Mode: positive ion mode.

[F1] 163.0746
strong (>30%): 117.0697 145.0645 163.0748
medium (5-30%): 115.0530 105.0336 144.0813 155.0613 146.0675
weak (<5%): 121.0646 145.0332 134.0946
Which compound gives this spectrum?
Fragment formulas: 145.0645 C10H9O+, 117.0697 C9H9+, 115.0530 C9H7+, 105.0336 C7H5O+. C10H11O2+; most likely C10H10O2 as [M+H]+. No structure assigned. Eluted at 0.5 min.

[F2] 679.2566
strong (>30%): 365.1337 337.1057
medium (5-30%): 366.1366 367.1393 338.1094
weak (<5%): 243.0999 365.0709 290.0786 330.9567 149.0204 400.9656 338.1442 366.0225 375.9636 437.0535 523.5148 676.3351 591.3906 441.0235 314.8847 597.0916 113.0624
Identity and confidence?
No confident match or formula. Eluted at 1.2 min.

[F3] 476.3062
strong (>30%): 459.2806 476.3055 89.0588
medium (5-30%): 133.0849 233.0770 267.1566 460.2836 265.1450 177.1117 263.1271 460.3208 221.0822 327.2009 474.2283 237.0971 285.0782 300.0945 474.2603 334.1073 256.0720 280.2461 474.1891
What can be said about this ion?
Fragment formulas: 459.2806 C20H43O11+, 133.0849 C6H13O3+, 89.0588 C4H9O2+. C20H42O11, seen as [M+NH4]+; assigned to decaethylene glycol, OCCOCCOCCOCCOCCOCCOCCOCCOCCOCCO. Eluted at 2.5 min.
Possible structures for C20H42O11 [M+NH4]+ (probability): decaethylene glycol, OCCOCCOCCOCCOCCOCCOCCOCCOCCOCCO (0.90); something else (0.10)

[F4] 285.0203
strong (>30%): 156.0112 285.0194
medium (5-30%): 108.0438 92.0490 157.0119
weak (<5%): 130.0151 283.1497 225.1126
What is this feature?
Fragments: 156.0112 C6H6NO2S+, 108.0438 C6H6NO+, 92.0490 C6H6N+. C10H9ClN4O2S, seen as [M+H]+; assigned to Sulfachloropyridazine, Nc1ccc(S(=O)(=O)Nc2ccc(Cl)nn2)cc1. Class: Benzene and substituted derivatives. Eluted at 2.6 min.
Possible structures for C10H9ClN4O2S [M+H]+ (probability): Sulfachloropyridazine, Nc1ccc(S(=O)(=O)Nc2ccc(Cl)nn2)cc1 (0.91); Sulfaclozine, Nc1ccc(S(=O)(=O)Nc2cncc(Cl)n2)cc1 (0.04); something else (0.05)

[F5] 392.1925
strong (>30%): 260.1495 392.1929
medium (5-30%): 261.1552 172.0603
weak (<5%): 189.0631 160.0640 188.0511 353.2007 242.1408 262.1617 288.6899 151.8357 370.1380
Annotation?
C18H26N5O5+; most likely C18H25N5O5 as [M+H]+. No structure assigned. Class: Purine nucleosides. Eluted at 2.8 min.
Possible structures for C18H25N5O5 [M+H]+ (probability): CCCCCC(O)c1cnc2c3ncn(C4OC(CO)C(O)C4O)c3ncn12 (in silico) (0.19); CCCCCC(O)C#Cc1nc(N)c2ncn(C3OC(CO)C(O)C3O)c2n1 (0.12); something else (0.69)

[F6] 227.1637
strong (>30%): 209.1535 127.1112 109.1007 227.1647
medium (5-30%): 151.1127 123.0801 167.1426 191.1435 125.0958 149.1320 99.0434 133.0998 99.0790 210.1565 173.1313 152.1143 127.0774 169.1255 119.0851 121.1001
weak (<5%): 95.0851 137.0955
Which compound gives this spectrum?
The ion is C13H23O3+. Eluted at 2.8 min.

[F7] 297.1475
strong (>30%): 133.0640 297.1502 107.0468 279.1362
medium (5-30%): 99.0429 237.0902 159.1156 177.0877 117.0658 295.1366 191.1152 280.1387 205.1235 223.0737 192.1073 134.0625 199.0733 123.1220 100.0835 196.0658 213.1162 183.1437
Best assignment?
The ion is C19H21O3+. Eluted at 3.1 min.

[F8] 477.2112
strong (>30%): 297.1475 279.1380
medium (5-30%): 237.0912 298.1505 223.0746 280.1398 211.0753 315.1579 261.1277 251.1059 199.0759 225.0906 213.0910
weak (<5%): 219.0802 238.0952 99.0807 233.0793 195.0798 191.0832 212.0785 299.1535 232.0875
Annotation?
Fragments: 297.1475 C19H21O3+, 279.1380 C19H19O2+, 237.0912 C16H13O2+, 223.0746 C15H11O2+. C25H33O9+; most likely C25H32O9 as [M+H]+. No structure assigned. Eluted at 3.2 min.

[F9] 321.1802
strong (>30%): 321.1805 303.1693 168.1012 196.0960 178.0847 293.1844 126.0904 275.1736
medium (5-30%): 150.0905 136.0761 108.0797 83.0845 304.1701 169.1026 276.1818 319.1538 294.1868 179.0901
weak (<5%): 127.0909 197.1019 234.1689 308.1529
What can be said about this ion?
Assigned ions: 303.1693 C17H23N2O3+, 196.0960 C10H14NO3+, 178.0847 C10H12NO2+, 168.1012 C9H14NO2+. C17H25N2O4+; most likely C17H24N2O4 as [M+H]+. No structure assigned. Eluted at 3.3 min.

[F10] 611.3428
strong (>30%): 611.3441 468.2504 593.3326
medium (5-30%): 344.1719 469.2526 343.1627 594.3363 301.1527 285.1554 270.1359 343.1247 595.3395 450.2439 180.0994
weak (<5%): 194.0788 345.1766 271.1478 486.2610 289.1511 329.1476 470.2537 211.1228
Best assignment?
Fragments: 593.3326 C33H45N4O6+, 301.1527 C17H21N2O3+. C33H47N4O7+; most likely C33H46N4O7 as [M+H]+. No structure assigned. Class: Tetrapyrroles and derivatives. Eluted at 3.3 min.
Possible structures for C33H46N4O7 [M+H]+ (probability): CCC1C(C=C2NC(Cc3[nH]c(CC4NC(=O)C(C(C)O)=C4C)c(C)c3CCC(=O)O)=C(CCC(=O)O)C2C)NC(=O)C1C (0.06); CC=C1C(O)NC(Cc2[nH]c(C=c3[nH]c(=C(O)C4NC(=O)C(C)C4CC)c(C)c3CCC(=O)O)c(CCC(=O)O)c2C)C1C (0.06); something else (0.88)

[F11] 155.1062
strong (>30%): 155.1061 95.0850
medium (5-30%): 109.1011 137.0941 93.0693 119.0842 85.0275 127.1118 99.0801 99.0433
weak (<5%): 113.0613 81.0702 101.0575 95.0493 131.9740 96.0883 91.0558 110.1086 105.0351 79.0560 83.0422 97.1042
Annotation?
C9H15O2+; most likely C9H14O2 as [M+H]+. No structure assigned. Eluted at 3.4 min.
Possible structures for C9H14O2 [M+H]+ (probability): 5-pent-1-enyloxolan-2-one, CCCC=CC1CCC(=O)O1 (0.14); 5-(3-methylbut-1-enyl)oxolan-2-one, CC(C)C=CC1CCC(=O)O1 (0.04); something else (0.82)

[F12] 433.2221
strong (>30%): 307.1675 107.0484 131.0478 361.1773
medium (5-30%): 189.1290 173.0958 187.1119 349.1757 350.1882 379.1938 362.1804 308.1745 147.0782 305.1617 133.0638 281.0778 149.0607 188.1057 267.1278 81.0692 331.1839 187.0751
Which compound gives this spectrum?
C24H33O7+; most likely C24H32O7 as [M+H]+. No structure assigned. Eluted at 3.5 min.

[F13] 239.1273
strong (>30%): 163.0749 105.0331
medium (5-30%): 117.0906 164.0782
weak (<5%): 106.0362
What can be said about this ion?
C13H19O4+; most likely C13H18O4 as [M+H]+. No structure assigned. Class: Benzene and substituted derivatives. Eluted at 4.0 min.
Possible structures for C13H18O4 [M+H]+ (probability): 1-(2-hydroxypropoxy)propan-2-yl benzoate, CC(O)COCC(C)OC(=O)c1ccccc1 (0.30); 3-(3-hydroxypropoxy)propyl benzoate, O=C(OCCCOCCCO)c1ccccc1 (0.12); 2-(2-hydroxypropoxy)propyl benzoate, CC(O)COC(C)COC(=O)c1ccccc1 (0.06); 1-(1-hydroxypropan-2-yloxy)propan-2-yl benzoate, CC(CO)OCC(C)OC(=O)c1ccccc1 (0.06); 2-(1-hydroxypropan-2-yloxy)propyl benzoate, CC(CO)OC(C)COC(=O)c1ccccc1 (0.03); something else (0.43)

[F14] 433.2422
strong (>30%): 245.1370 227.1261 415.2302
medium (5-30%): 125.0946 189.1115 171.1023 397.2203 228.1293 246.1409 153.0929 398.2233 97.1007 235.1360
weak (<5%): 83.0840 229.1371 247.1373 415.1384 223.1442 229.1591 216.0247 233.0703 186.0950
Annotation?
Assigned ions: 415.2302 C21H35O8+, 245.1370 C12H21O5+, 227.1261 C12H19O4+, 189.1115 C9H17O4+. Tentative composition C21H37O9+. Eluted at 4.1 min.

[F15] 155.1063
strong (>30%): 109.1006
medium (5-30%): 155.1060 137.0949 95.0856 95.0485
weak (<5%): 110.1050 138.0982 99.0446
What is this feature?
The ion is C9H15O2+. Eluted at 4.2 min.

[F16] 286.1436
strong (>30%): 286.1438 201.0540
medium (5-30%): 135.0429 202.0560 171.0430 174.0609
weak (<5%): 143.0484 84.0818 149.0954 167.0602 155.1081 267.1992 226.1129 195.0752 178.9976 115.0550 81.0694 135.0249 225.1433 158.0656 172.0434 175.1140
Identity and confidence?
Peaks explained: 201.0540 C12H9O3+, 171.0430 C11H7O2+, 135.0429 C8H7O2+. The ion is C17H20NO3+. Class: Benzodioxoles. Eluted at 4.8 min.

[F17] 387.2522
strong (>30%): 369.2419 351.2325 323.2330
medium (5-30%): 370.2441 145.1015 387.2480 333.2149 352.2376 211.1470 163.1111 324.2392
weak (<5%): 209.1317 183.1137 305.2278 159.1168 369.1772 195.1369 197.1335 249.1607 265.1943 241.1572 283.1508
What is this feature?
Fragment formulas: 369.2419 C24H33O3+, 351.2325 C24H31O2+, 145.1015 C11H13+. C24H35O4+; most likely C24H34O4 as [M+H]+. No structure assigned. Class: Steroids and steroid derivatives. Eluted at 4.8 min.
Possible structures for C24H34O4 [M+H]+ (probability): 3,12-Dioxochol-4-en-24-oic Acid, CC(CCC(=O)O)C1CCC2C3CCC4=CC(=O)CCC4(C)C3CC(=O)C12C (0.40); CC12CCC(=O)C=C1CCC1C2CCC2(C)C1C1CCC1C2(O)CCC(=O)O (0.03); something else (0.57)

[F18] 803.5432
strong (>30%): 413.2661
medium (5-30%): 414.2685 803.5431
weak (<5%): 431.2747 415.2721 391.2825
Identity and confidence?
The ion is C48H76NaO8+. Class: Steroids and steroid derivatives. Eluted at 4.9 min.

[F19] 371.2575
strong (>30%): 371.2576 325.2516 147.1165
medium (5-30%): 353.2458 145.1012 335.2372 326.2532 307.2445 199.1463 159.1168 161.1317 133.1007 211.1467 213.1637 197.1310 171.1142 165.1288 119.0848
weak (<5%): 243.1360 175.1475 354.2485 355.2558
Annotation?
Main product ions: 353.2458 C24H33O2+, 325.2516 C23H33O+, 147.1165 C11H15+, 145.1012 C11H13+. The ion is C24H35O3+. Class: Steroids and steroid derivatives. Eluted at 5.0 min.

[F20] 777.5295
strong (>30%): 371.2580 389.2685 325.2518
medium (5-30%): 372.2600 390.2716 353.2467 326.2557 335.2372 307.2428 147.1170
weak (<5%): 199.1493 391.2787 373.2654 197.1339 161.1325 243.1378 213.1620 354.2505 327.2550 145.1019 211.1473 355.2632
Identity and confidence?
The ion is C48H73O8+. Class: Steroids and steroid derivatives. Eluted at 5.0 min.

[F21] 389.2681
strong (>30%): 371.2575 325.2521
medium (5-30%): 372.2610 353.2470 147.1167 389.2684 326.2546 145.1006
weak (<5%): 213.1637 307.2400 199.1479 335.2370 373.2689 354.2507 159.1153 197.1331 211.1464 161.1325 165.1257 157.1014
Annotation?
The ion is C24H37O4+. Class: Steroids and steroid derivatives. Eluted at 5.0 min.

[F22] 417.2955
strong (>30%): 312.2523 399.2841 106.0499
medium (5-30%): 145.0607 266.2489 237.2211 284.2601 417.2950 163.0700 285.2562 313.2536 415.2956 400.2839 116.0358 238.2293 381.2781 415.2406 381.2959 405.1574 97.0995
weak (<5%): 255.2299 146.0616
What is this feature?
Assigned ions: 399.2841 C21H39N2O5+, 312.2523 C18H34NO3+, 266.2489 C17H32NO+, 237.2211 C16H29O+, 145.0607 C5H9N2O3+, 106.0499 C3H8NO3+. C21H41N2O6+; most likely C21H40N2O6 as [M+H]+. No structure assigned. Class: Carboxylic acids and derivatives. Eluted at 5.5 min.
Possible structures for C21H40N2O6 [M+H]+ (probability): CCCCCCCCCCCCCC(O)CC(=O)NCC(=O)NC(CO)C(=O)O (in silico) (0.20); CC(C)CCCCCCCCCCC(O)CC(=O)NCC(=O)NC(CO)C(=O)O (in silico) (0.04); something else (0.76)

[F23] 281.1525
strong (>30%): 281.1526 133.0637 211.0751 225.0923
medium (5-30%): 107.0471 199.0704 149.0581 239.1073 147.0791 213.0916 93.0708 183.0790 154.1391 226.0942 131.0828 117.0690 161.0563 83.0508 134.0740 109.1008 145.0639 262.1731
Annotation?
The ion is C19H21O2+. Eluted at 5.6 min.

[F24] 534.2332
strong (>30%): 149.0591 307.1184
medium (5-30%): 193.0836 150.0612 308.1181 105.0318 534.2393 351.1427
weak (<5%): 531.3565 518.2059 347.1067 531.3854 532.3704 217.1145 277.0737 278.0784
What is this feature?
C27H36NO10+; most likely C27H32O10 as [M+NH4]+. No structure assigned. Class: Benzene and substituted derivatives. Eluted at 5.7 min.
Possible structures for C27H32O10 [M+NH4]+ (probability): O=C(CCCC(=O)OCCOCCOC(=O)c1ccccc1)OCCOCCOC(=O)c1ccccc1 (in silico) (0.20); something else (0.80)

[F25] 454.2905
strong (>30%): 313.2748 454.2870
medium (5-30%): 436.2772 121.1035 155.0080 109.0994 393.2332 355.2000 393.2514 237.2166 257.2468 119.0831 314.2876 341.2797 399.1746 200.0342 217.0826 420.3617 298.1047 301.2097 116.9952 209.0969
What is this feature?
Main product ions: 313.2748 C19H37O3+, 257.2468 C16H33O2+, 217.0826 C6H18O6P+. [M+H]+ of LPE 16:0, C21H44NO7P (rule-based lipid annotation). Eluted at 5.7 min.

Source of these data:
Organism or sample type: Homo sapiens
Mass spectrometer: maXis
Preparation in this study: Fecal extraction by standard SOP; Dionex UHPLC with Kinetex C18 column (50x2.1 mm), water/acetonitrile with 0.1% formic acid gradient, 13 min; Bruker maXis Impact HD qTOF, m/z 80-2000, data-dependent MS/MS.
Material: feces
Project: Danone fermentation study
